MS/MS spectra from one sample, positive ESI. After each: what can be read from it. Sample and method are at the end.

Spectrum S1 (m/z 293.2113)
ions = {57.0340: (10, "C3H5O+"), 81.0701: (12, "C6H9+"), 90.9767: 45, 93.0700: (13, "C7H9+"), 95.0856: (16, "C7H11+"), 105.0701: (12, "C8H9+"), 107.0857: (10, "C8H11+"), 119.0858: (14, "C9H11+"), 121.1014: (9, "C9H13+"), 131.0859: (12, "C10H11+"), 158.9642: 20, 219.1746: (100, "C15H23O+ (loss of C3H6O2)"), 220.1779: 17, 275.2009: (12, "C18H27O2+ (loss of H2O)")}
Result: Composition C18H29O3+; not identified further. (p = 0.99). It comes off at 5.3 min.

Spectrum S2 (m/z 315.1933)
ions = {57.0704: (18, "C4H9+"), 67.0546: (39, "C5H7+"), 69.0703: (17, "C5H9+"), 81.0702: (64, "C6H9+"), 93.0700: (34, "C7H9+"), 95.0857: (100, "C7H11+"), 107.0857: (18, "C8H11+"), 109.1014: (41, "C8H13+"), 121.1015: (28, "C9H13+"), 123.1170: (21, "C9H15+"), 205.1231: (21, "C13H17O2+"), 279.2323: 26, 299.2012: 23, 315.1936: (71, "C18H28NaO3+ (precursor)")}
Result: Composition C18H28NaO3+; not identified further. This ion alone may not settle the call. (p = 0.97). It comes off at 5.3 min.

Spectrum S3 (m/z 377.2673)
ions = {59.0609: 8, 67.0546: (5, "C5H7+"), 81.0702: (6, "C6H9+"), 90.9767: 11, 95.0856: (5, "C7H11+"), 103.0392: (5, "C4H7O3+"), 130.0654: 5, 147.1170: (5, "C11H15+"), 161.1327: (5, "C12H17+"), 217.1955: (13, "C16H25+"), 309.2403: (30, "C17H34NaO3+ (loss of C4H4O)"), 310.2436: 8, 317.2459: (7, "C19H34NaO2+ (loss of C2H4O2)"), 377.2666: (100, "C21H38NaO4+ (precursor)")}
Result: Composition C21H38NaO4+; not identified further. This ion alone may not settle the call. (p = 0.90). It comes off at 5.3 min.

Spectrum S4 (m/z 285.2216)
ions = {81.0701: (30, "C6H9+"), 95.0857: (31, "C7H11+"), 107.0857: (15, "C8H11+"), 109.1014: (14, "C8H13+"), 121.1016: (17, "C9H13+"), 159.1170: (16, "C12H15+"), 173.1330: (15, "C13H17+"), 201.0553: 32, 211.1489: (16, "C16H19+ (loss of C4H10O)"), 227.1796: (39, "C17H23+ (loss of C3H6O)"), 229.1956: (14, "C17H25+ (loss of C3H4O)"), 267.2109: (51, "C20H27+ (loss of H2O)"), 268.2144: 13, 285.2216: (100, "C20H29O+ (precursor)")}
Result: Composition C20H29O+; not identified further. (p = 1.00). It comes off at 5.3 min.

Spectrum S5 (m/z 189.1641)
ions = {81.0701: (90, "C6H9+"), 93.0701: (8, "C7H9+ (loss of C7H12)"), 95.0857: (33, "C7H11+ (loss of C7H10)"), 105.0701: (27, "C8H9+ (loss of C6H12)"), 105.9632: 12, 106.9048: 6, 107.0858: (13, "C8H11+ (loss of C6H10)"), 109.1015: (18, "C8H13+ (loss of C6H8)"), 119.0859: (43, "C9H11+ (loss of C5H10)"), 121.1016: (7, "C9H13+ (loss of C5H8)"), 133.1016: (53, "C10H13+ (loss of C4H8)"), 147.1173: (23, "C11H15+ (loss of C3H6)"), 161.1325: (12, "C12H17+ (loss of C2H4)"), 189.1643: (100, "C14H21+ (precursor)")}
Result: Composition C14H21+; not identified further. (p = 1.00). It comes off at 5.3 min.

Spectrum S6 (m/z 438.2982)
ions = {59.0496: 6, 69.0702: 6, 84.0809: (8, "C5H10N+"), 95.0857: (6, "C7H11+"), 109.1014: 8, 155.0106: (10, "C3H8O5P+"), 165.0913: 7, 266.2844: (100, "C18H36N+"), 267.2878: 19, 284.2951: (49, "C18H38NO+"), 285.2989: 11, 364.2619: (6, "C18H39NO4P+ (loss of C3H6O2)"), 420.2881: (17, "C21H43NO5P+ (loss of H2O)"), 438.2987: (20, "C21H45NO6P+ (precursor)")}
Result: Level 3: C21H44NO6P | [M+H]+ | LPE O-16:1 or isomer. Compound class: ether lysophosphatidylethanolamine. It comes off at 5.4 min.

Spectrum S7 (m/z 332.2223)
ions = {57.0704: (10, "C4H9+"), 69.0703: (4, "C5H9+"), 72.0812: 2, 74.0967: (42, "C4H12N+"), 75.1001: 2, 86.0966: (7, "C5H12N+"), 95.0856: 2, 135.0444: (100, "C8H7O2+"), 136.0479: 8, 210.1857: (6, "C13H24NO+"), 241.1228: 3, 279.2324: 2, 332.2223: (15, "C20H30NO3+ (precursor)")}
Result: Composition C20H30NO3+; not identified further. Class: Benzodioxoles. (p = 1.00). It comes off at 5.4 min.

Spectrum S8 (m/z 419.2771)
ions = {81.0701: (1, "C6H9+"), 95.0856: (1, "C7H11+"), 105.0703: (1, "C8H9+"), 109.1015: (1, "C8H13+"), 179.0377: 1, 196.0645: 1, 317.2461: (1, "C19H34NaO2+"), 344.2271: 1, 359.2562: (12, "C21H36NaO3+ (loss of C2H4O2)"), 359.2784: 1, 360.2599: 4, 378.2042: 3, 379.2090: 1, 419.2773: (100, "C23H40NaO5+ (precursor)")}
Result: C23H40NaO5+; most likely C23H40O5 as [M+Na]+. No structure assigned. (p = 0.90). It comes off at 5.4 min.

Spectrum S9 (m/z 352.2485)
ions = {81.0703: (24, "C6H9+"), 93.0702: (21, "C7H9+"), 95.0858: (29, "C7H11+"), 119.0859: (63, "C9H11+"), 121.1016: (34, "C9H13+"), 128.1074: 29, 133.1017: (32, "C10H13+"), 145.1018: (25, "C11H13+"), 147.1175: (26, "C11H15+"), 175.1489: (29, "C13H19+"), 189.1642: (100, "C14H21+"), 207.1751: (28, "C14H23O+"), 217.1589: (71, "C15H21O+"), 235.1699: (36, "C15H23O2+")}
Result: Composition C20H34NO4+; not identified further. Class: Prenol lipids. (p = 1.00). It comes off at 5.5 min.

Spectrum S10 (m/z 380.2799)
ions = {67.0546: (86, "C5H7+"), 81.0337: (32, "C5H5O+"), 81.0701: (94, "C6H9+"), 93.0700: (20, "C7H9+"), 95.0856: (100, "C7H11+"), 96.0890: 19, 107.0857: (21, "C8H11+"), 109.1014: (50, "C8H13+"), 119.0858: (26, "C9H11+"), 121.1015: (38, "C9H13+"), 123.1171: (37, "C9H15+"), 133.1017: (19, "C10H13+"), 135.1171: (21, "C10H15+"), 301.2527: (23, "C21H33O+ (loss of CH5NO3)")}
Result: Composition C22H38NO4+; not identified further. (p = 1.00). It comes off at 5.5 min.

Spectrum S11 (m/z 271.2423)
ions = {81.0701: (30, "C6H9+"), 85.1014: (32, "C6H13+"), 95.0856: (39, "C7H11+"), 107.0857: (23, "C8H11+"), 109.1014: (30, "C8H13+"), 113.0963: 25, 119.0859: (17, "C9H11+"), 121.1015: (22, "C9H13+"), 123.1171: (19, "C9H15+"), 147.1172: (18, "C11H15+"), 149.1328: (19, "C11H17+"), 161.1326: (24, "C12H17+"), 175.1486: (19, "C13H19+ (loss of C7H12)"), 271.2421: (100, "C20H31+ (precursor)")}
Result: Composition C20H31+; not identified further. (p = 1.00). It comes off at 5.5 min.

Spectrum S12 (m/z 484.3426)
ions = {81.0702: (17, "C6H9+"), 95.0856: (23, "C7H11+"), 107.0858: (17, "C8H11+"), 109.1015: (15, "C8H13+"), 110.0603: (72, "C6H8NO+"), 147.1173: (15, "C11H15+"), 192.1025: (15, "C11H14NO2+"), 313.2741: (100, "C19H37O3+"), 314.2774: 21, 321.2584: (26, "C24H33+"), 339.2688: (52, "C24H35O+"), 340.2724: 16, 448.3214: (48, "C30H42NO2+ (loss of 2 H2O)"), 449.3250: 17}
Result: C30H46NO4+; most likely C30H45NO4 as [M+H]+. No structure assigned. Class: Steroids and steroid derivatives. (p = 0.95). It comes off at 5.5 min.
Chance of each structure for C30H45NO4 [M+H]+: CC(CCC(=O)Nc1ccccc1O)C1CCC2C3CCC4CC(O)CCC4(C)C3CC(O)C12C (in silico): 13%; none of these: 87%

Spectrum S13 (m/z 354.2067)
ions = {55.0548: (7, "C4H7+"), 70.0655: (7, "C4H8N+"), 72.0811: (68, "C4H10N+"), 84.0810: (10, "C5H10N+"), 98.0602: (74, "C5H8NO+"), 126.0916: (8, "C7H12NO+"), 131.0495: (9, "C9H7O+"), 133.1015: (13, "C10H13+"), 135.0444: (100, "C8H7O2+"), 136.0478: 7, 161.0600: (5, "C10H9O2+"), 232.1694: (7, "C15H22NO+"), 255.1381: (13, "C17H19O2+ (loss of C5H9NO)"), 354.2067: (31, "C22H28NO3+ (precursor)")}
Result: Composition C22H28NO3+; not identified further. Class: Benzodioxoles. (p = 1.00). It comes off at 5.6 min.

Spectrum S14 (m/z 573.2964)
ions = {69.0703: (20, "C5H9+"), 84.0810: (8, "C5H10N+"), 86.0966: (48, "C5H12N+"), 112.0759: (100, "C6H10NO+"), 113.0793: 6, 135.0444: (58, "C8H7O2+"), 161.0599: (5, "C10H9O2+"), 201.0548: (5, "C12H9O3+"), 260.1290: (5, "C15H18NO3+"), 312.1599: (19, "C19H22NO3+"), 313.1636: 4, 460.2122: (13, "C28H30NO5+"), 488.2064: (5, "C29H30NO6+ (loss of C5H11N)"), 573.2964: (10, "C34H41N2O6+ (precursor)")}
Result: C34H41N2O6+; most likely C34H40N2O6 as [M+H]+. No structure assigned. Class: Benzodioxoles. (p = 0.98). It comes off at 5.6 min.
Chance of each structure for C34H40N2O6 [M+H]+: O=C(C1C=CC(c2ccc3c(c2)OCO3)C(C(=O)N2CCCCC2)C1CCc1ccc2c(c1)OCO2)N1CCCCC1: 30%; O=C(C=CC1C(CCc2ccc3c(c2)OCO3)C(C(=O)N2CCCCC2)C1c1ccc2c(c1)OCO2)N1CCCCC1: 11%; none of these: 59%

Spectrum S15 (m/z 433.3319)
ions = {85.0650: (9, "C5H9O+"), 113.0599: 7, 147.1172: (7, "C11H15+"), 159.1170: (5, "C12H15+"), 161.1327: (30, "C12H17+"), 162.1358: 4, 255.2110: (31, "C19H27+"), 256.2144: 7, 273.2216: (100, "C19H29O+"), 274.2250: 20, 357.2791: 5, 415.3210: 17, 416.3242: 6, 433.3318: (7, "C27H45O4+ (precursor)")}
Result: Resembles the [M+H]+ spectrum of Tigogenin (CC1CCC2(OC1)OC1CC3C4CCC5CC(O)CCC5(C)C4CCC3(C)C1C2C, m/z 417.3363); the precursor differs by +O. Ion C27H45O4+, neutral C27H44O4. The scaffold is a hypothesis. It comes off at 5.7 min.

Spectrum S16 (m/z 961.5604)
ions = {70.0655: (78, "C4H8N+"), 86.0966: (32, "C5H12N+"), 120.0811: (34, "C8H10N+"), 172.1156: (12, "C9H18NS+"), 183.1496: (84, "C10H19N2O+"), 184.1529: 7, 211.1447: 100, 217.1371: (26, "C10H21N2OS+"), 233.1654: (23, "C14H21N2O+"), 245.1317: 37, 261.1600: (22, "C15H21N2O2+"), 358.2125: 42, 359.2164: 11, 471.2975: 7}
Result: C51H77N8O8S+; most likely C51H76N8O8S as [M+H]+. No structure assigned. Class: Carboxylic acids and derivatives. (p = 0.91). It comes off at 5.8 min.

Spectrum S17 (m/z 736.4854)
ions = {57.0704: (12, "C4H9+"), 71.0859: (19, "C5H11+"), 85.1013: (15, "C6H13+"), 87.0442: (34, "C4H7O2+"), 89.0598: (26, "C4H9O2+"), 103.0391: (100, "C4H7O3+"), 121.0650: (9, "C8H9O+"), 131.0708: (10, "C6H11O3+"), 133.0864: (16, "C6H13O3+"), 147.0656: (11, "C6H11O4+"), 147.0810: (6, "C10H11O+"), 175.0971: (5, "C8H15O4+"), 247.2061: (13, "C17H27O+"), 291.2320: (14, "C19H31O2+")}
Result: C37H70NO13+; most likely C37H66O13 as [M+NH4]+. No structure assigned. (p = 0.99). It comes off at 5.8 min.
Chance of each structure for C37H66O13 [M+NH4]+: CCCCCCCCCc1ccc(OCCOCCOCCOCCOCCOCCOCCOCCOCCOCCOCC(=O)O)cc1: 45%; CCC(C)CCC(CC)c1ccc(OCCOCCOCCOCCOCCOCCOCCOCCOCCOCCOCC(=O)O)cc1: 7%; none of these: 48%

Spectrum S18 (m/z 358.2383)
ions = {57.0704: (9, "C4H9+"), 72.0812: (9, "C4H10N+"), 81.0702: (16, "C6H9+"), 86.0966: (18, "C5H12N+"), 95.0858: (16, "C7H11+"), 109.1015: (8, "C8H13+"), 121.1015: (7, "C9H13+"), 135.0445: (100, "C8H7O2+"), 135.1172: (11, "C10H15+"), 136.0478: 9, 161.0599: (10, "C10H9O2+"), 285.1491: (16, "C18H21O3+ (loss of C4H11N)"), 319.2255: 16, 358.2384: (37, "C22H32NO3+ (precursor)")}
Result: C22H32NO3+; most likely C22H31NO3 as [M+H]+. No structure assigned. Class: Benzodioxoles. (p = 0.95). It comes off at 5.8 min.
Chance of each structure for C22H31NO3 [M+H]+: CC(C)CNC(=O)C=CCCCCCCC=Cc1ccc2c(c1)OCO2: 44%; 11-(1,3-benzodioxol-5-yl)-N-butan-2-ylundeca-2,10-dienamide, CCC(C)NC(=O)C=CCCCCCCC=Cc1ccc2c(c1)OCO2: 3%; none of these: 53%

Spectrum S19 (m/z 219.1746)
ions = {83.0494: (20, "C5H7O+"), 93.0700: (6, "C7H9+"), 119.0859: 2, 121.1015: (100, "C9H13+ (loss of C6H10O)"), 122.1048: 11, 219.1744: (4, "C15H23O+ (precursor)")}
Result: Composition C15H23O+; not identified further. Class: Prenol lipids. (p = 1.00). It comes off at 5.9 min.

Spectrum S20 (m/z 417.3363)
ions = {81.0701: (13, "C6H9+"), 83.0857: (7, "C6H11+"), 95.0856: (13, "C7H11+"), 109.1016: (7, "C8H13+"), 137.0602: (100, "C8H9O2+"), 149.0964: (7, "C10H13O+"), 165.0913: (49, "C10H13O2+"), 177.0914: (19, "C11H13O2+"), 191.1070: (10, "C12H15O2+"), 203.1076: (8, "C13H15O2+"), 205.1229: (9, "C13H17O2+"), 207.1021: (17, "C12H15O3+"), 217.1226: (7, "C14H17O2+"), 417.3363: (13, "C27H45O3+ (precursor)")}
Result: Composition C27H45O3+; not identified further. (p = 0.99). It comes off at 5.9 min.

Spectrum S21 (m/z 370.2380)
ions = {69.0702: (10, "C5H9+"), 84.0810: (13, "C5H10N+"), 86.0966: (61, "C5H12N+"), 95.0857: (7, "C7H11+"), 98.0966: (28, "C6H12N+"), 112.0759: (16, "C6H10NO+"), 124.0872: 6, 131.0497: (7, "C9H7O+"), 135.0444: (78, "C8H7O2+"), 136.0479: 8, 161.0600: (7, "C10H9O2+"), 165.0913: (7, "C10H13O2+"), 285.1494: (9, "C18H21O3+ (loss of C5H11N)"), 370.2382: (100, "C23H32NO3+ (precursor)")}
Result: C23H32NO3+; most likely C23H31NO3 as [M+H]+. No structure assigned. (p = 0.97). It comes off at 6.1 min.
Chance of each structure for C23H31NO3 [M+H]+: O=C(C=CCCCCCCC=Cc1ccc2c(c1)OCO2)N1CCCCC1: 47%; none of these: 53%

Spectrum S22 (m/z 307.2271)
ions = {57.0340: (19, "C3H5O+"), 67.0546: (12, "C5H7+"), 79.0545: (17, "C6H7+"), 81.0701: (19, "C6H9+"), 93.0700: (18, "C7H9+"), 95.0857: (16, "C7H11+"), 105.0701: (18, "C8H9+"), 107.0857: (25, "C8H11+"), 119.0859: (23, "C9H11+"), 133.1016: (18, "C10H13+"), 149.0963: (11, "C10H13O+"), 219.1746: (100, "C15H23O+ (loss of C4H8O2)"), 220.1781: 14, 275.2008: (25, "C18H27O2+ (loss of CH4O)")}
Result: Composition C19H31O3+; not identified further. (p = 1.00). It comes off at 6.1 min.

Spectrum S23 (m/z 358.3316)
ions = {67.0546: (45, "C5H7+"), 69.0702: (38, "C5H9+"), 81.0701: (100, "C6H9+"), 83.0857: (41, "C6H11+"), 87.0443: (30, "C4H7O2+"), 93.0700: (36, "C7H9+"), 95.0856: (85, "C7H11+"), 97.1013: (33, "C7H13+"), 107.0857: (33, "C8H11+"), 109.1014: (64, "C8H13+"), 121.1015: (60, "C9H13+"), 135.1173: (42, "C10H15+"), 149.1325: (28, "C11H17+"), 296.2945: (31, "C19H38NO+ (loss of C2H6O2)")}
Result: Composition C21H44NO3+; not identified further. (p = 0.92). It comes off at 6.1 min.

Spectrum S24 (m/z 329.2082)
ions = {67.0547: (7, "C5H7+"), 72.0811: 4, 80.8677: 4, 81.0701: (10, "C6H9+"), 95.0857: (10, "C7H11+"), 109.1013: (11, "C8H13+"), 111.1424: 4, 123.1172: (6, "C9H15+"), 124.0872: 6, 161.1325: (4, "C12H17+"), 165.1137: 5, 207.1244: 9, 228.2030: 4, 329.2090: (100, "C19H30NaO3+ (precursor)")}
Result: Composition C19H30NaO3+; not identified further. This ion alone may not settle the call. (p = 0.97). It comes off at 6.1 min.

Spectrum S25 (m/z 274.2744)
ions = {57.0704: (6, "C4H9+"), 59.0496: (4, "C3H7O+"), 71.0858: (6, "C5H11+"), 85.1014: (3, "C6H13+"), 88.0760: 6, 89.0598: 8, 105.0700: 3, 106.0865: 6, 107.0705: 6, 119.0859: 4, 133.1013: 3, 147.1172: 5, 256.2641: (4, "C16H34NO+ (loss of H2O)"), 274.2743: (100, "C16H36NO2+ (precursor)")}
Result: Composition C16H36NO2+; not identified further. (p = 1.00). It comes off at 6.1 min.

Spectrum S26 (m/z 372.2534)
ions = {60.0449: (10, "C2H6NO+"), 81.0701: (13, "C6H9+"), 84.0810: (36, "C5H10N+"), 86.0966: (83, "C5H12N+"), 90.9767: 45, 91.8873: 12, 95.0857: (10, "C7H11+"), 98.0966: (26, "C6H12N+"), 102.0915: (17, "C5H12NO+"), 112.0759: (10, "C6H10NO+"), 135.0444: (95, "C8H7O2+"), 250.2169: (12, "C16H28NO+"), 354.3375: 30, 372.2535: (100, "C23H34NO3+ (precursor)")}
Result: C23H34NO3+; most likely C23H33NO3 as [M+H]+. No structure assigned. (p = 0.97). It comes off at 6.2 min.
Chance of each structure for C23H33NO3 [M+H]+: 11-(1,3-benzodioxol-5-yl)-1-piperidin-1-ylundec-10-en-1-one, O=C(CCCCCCCCC=Cc1ccc2c(c1)OCO2)N1CCCCC1 (in silico): 18%; none of these: 82%

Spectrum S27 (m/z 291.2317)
ions = {67.0547: (22, "C5H7+"), 69.0703: (13, "C5H9+"), 79.0545: (44, "C6H7+"), 81.0702: (35, "C6H9+"), 93.0700: (72, "C7H9+"), 95.0856: (44, "C7H11+"), 107.0857: (64, "C8H11+"), 109.1015: (19, "C8H13+"), 119.0859: (15, "C9H11+"), 121.1015: (100, "C9H13+"), 135.1172: (77, "C10H15+"), 147.1174: (13, "C11H15+"), 149.1328: (38, "C11H17+"), 291.2316: (52, "C19H31O2+ (precursor)")}
Result: Composition C19H31O2+; not identified further. Class: Fatty Acyls. (p = 1.00). It comes off at 6.3 min.

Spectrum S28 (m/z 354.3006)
ions = {71.0859: (32, "C5H11+"), 81.0701: (28, "C6H9+"), 93.0701: (25, "C7H9+"), 95.0856: (18, "C7H11+"), 99.0806: (20, "C6H11O+"), 105.0703: (14, "C8H9+"), 107.0858: (16, "C8H11+"), 121.1015: (23, "C9H13+"), 135.1171: (26, "C10H15+"), 161.1327: (14, "C12H17+"), 179.1434: (100, "C12H19O+"), 277.2167: (85, "C18H29O2+ (loss of C3H11NO)"), 278.2196: 16, 309.2426: (23, "C19H33O3+ (loss of C2H7N)")}
Result: Composition C21H40NO3+; not identified further. (p = 1.00). It comes off at 6.3 min.

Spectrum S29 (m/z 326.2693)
ions = {62.0605: (100, "C2H8NO+"), 67.0546: (32, "C5H7+"), 79.0545: (34, "C6H7+"), 81.0701: (82, "C6H9+"), 83.0858: (30, "C6H11+"), 93.0701: (65, "C7H9+"), 95.0857: (64, "C7H11+"), 107.0857: (58, "C8H11+"), 109.1015: (40, "C8H13+"), 119.0858: (27, "C9H11+"), 121.1015: (65, "C9H13+"), 133.1017: (26, "C10H13+"), 135.1172: (53, "C10H15+"), 149.1328: (41, "C11H17+")}
Result: Composition C19H36NO3+; not identified further. (p = 0.96). It comes off at 6.3 min.

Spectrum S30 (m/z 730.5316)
ions = {59.0497: (8, "C3H7O+"), 87.0444: (23, "C4H7O2+"), 89.0598: (58, "C4H9O2+"), 103.0392: (100, "C4H7O3+"), 131.0709: (14, "C6H11O3+"), 133.0863: (51, "C6H13O3+"), 147.0658: (9, "C6H11O4+"), 177.1129: (18, "C8H17O4+"), 221.1382: (8, "C10H21O5+"), 283.1772: 6, 302.8079: 6, 393.1793: 7, 492.8800: 6, 523.5792: 7}
Result: C36H76NO13+; most likely C36H72O13 as [M+NH4]+. No structure assigned. (p = 0.95). It comes off at 6.4 min.
Chance of each structure for C36H72O13 [M+NH4]+: CCCCCCCCCCOCCOCCOCCOCCOCCOCCOCCOCCOCCOCCOCC(=O)OC(C)(C)C: 13%; CCCCCCCCCCCCCCOC(=O)COCCOCCOCCOCCOCCOCCOCCOCCOCCOCCO (in silico): 9%; CCCCCCCCCCCCCCOCCOCCOCCOCCOCCOCCOCCOCCOCCOCCOCC(=O)O: 8%; none of these: 70%

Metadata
Organism or sample type: Homo sapiens
Acquired on: Q Exactive
This injection: treatment: vegan diet; material: feces; extract: methanol-water (1:1); material form: lyophilized; method: Q Exactive, C18 reverse phase, positive mode
Project: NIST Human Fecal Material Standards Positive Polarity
